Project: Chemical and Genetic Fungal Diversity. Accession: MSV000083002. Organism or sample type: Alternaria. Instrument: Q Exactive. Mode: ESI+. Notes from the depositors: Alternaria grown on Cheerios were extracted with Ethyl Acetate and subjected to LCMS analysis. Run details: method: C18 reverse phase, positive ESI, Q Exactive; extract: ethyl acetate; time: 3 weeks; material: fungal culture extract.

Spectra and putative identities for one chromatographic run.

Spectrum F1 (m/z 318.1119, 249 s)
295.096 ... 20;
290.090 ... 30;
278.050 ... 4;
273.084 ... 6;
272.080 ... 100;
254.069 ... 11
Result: No confident match or formula.

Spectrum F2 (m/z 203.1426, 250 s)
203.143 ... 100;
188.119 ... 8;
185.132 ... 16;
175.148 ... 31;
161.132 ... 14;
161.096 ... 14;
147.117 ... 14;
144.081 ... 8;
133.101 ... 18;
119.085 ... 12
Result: Ion formula C14H19O+; adduct and structure open. Confidence 1.00.
Peak formulas, by exact mass: m/z 203.143 C14H19O+ (precursor) | m/z 188.119 C13H16O+• | m/z 185.132 C14H17+ loss of H2O | m/z 175.148 C13H19+ loss of CO | m/z 161.132 C12H17+ loss of C2H2O | m/z 161.096 C11H13O+ loss of C3H6 | m/z 147.117 C11H15+ loss of C3H4O | m/z 133.101 C10H13+ loss of C4H6O | m/z 119.085 C9H11+ loss of C5H8O

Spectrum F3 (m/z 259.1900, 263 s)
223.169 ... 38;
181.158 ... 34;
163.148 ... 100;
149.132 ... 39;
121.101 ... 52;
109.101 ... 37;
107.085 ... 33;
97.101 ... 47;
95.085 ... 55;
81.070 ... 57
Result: Likely formula C14H26O4 ([M+H]+, ion C14H27O4+). Confidence 0.85.
Peak formulas, by exact mass: m/z 223.169 C14H23O2+ loss of 2 H2O | m/z 181.158 C12H21O+ loss of C2H6O3 | m/z 163.148 C12H19+ loss of C2H8O4 | m/z 149.132 C11H17+ loss of C3H10O4 | m/z 109.101 C8H13+ loss of C6H14O4 | m/z 107.085 C8H11+ loss of C6H16O4 | m/z 97.101 C7H13+ loss of C7H14O4 | m/z 95.085 C7H11+ loss of C7H16O4 | m/z 81.070 C6H9+ loss of C8H18O4

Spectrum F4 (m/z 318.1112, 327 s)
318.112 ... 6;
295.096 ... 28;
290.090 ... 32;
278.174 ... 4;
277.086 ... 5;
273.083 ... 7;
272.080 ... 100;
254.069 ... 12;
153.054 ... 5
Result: Not annotated.

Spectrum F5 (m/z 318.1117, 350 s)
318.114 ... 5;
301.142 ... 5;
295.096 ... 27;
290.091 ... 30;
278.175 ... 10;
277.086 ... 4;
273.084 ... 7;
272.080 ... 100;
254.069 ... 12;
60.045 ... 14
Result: Unassigned.

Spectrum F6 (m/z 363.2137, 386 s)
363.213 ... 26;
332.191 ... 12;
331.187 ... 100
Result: Likely formula C19H32O5 ([M+Na]+, ion C19H32NaO5+). Confidence 0.92.
Peak formulas, by exact mass: m/z 363.213 C19H32NaO5+ (precursor) | m/z 331.187 C18H28NaO4+ loss of CH4O

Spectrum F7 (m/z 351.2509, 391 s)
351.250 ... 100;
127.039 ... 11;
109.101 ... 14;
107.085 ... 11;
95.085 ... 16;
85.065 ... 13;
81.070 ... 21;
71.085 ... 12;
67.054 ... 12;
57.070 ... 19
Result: [M+H]+ of C21H34O4. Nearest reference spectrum 10-Gingerol, C(CCCCC)CCCC(O)CC(=O)CCc1ccc(O)c(OC)c1; the fit is partial, so an isomer is as likely. Chain isomers are possible.
Peak formulas, by exact mass: m/z 351.250 C21H35O4+ (precursor) | m/z 109.101 C8H13+ | m/z 107.085 C8H11+ | m/z 95.085 C7H11+ | m/z 81.070 C6H9+ | m/z 71.085 C5H11+ | m/z 67.054 C5H7+ | m/z 57.070 C4H9+
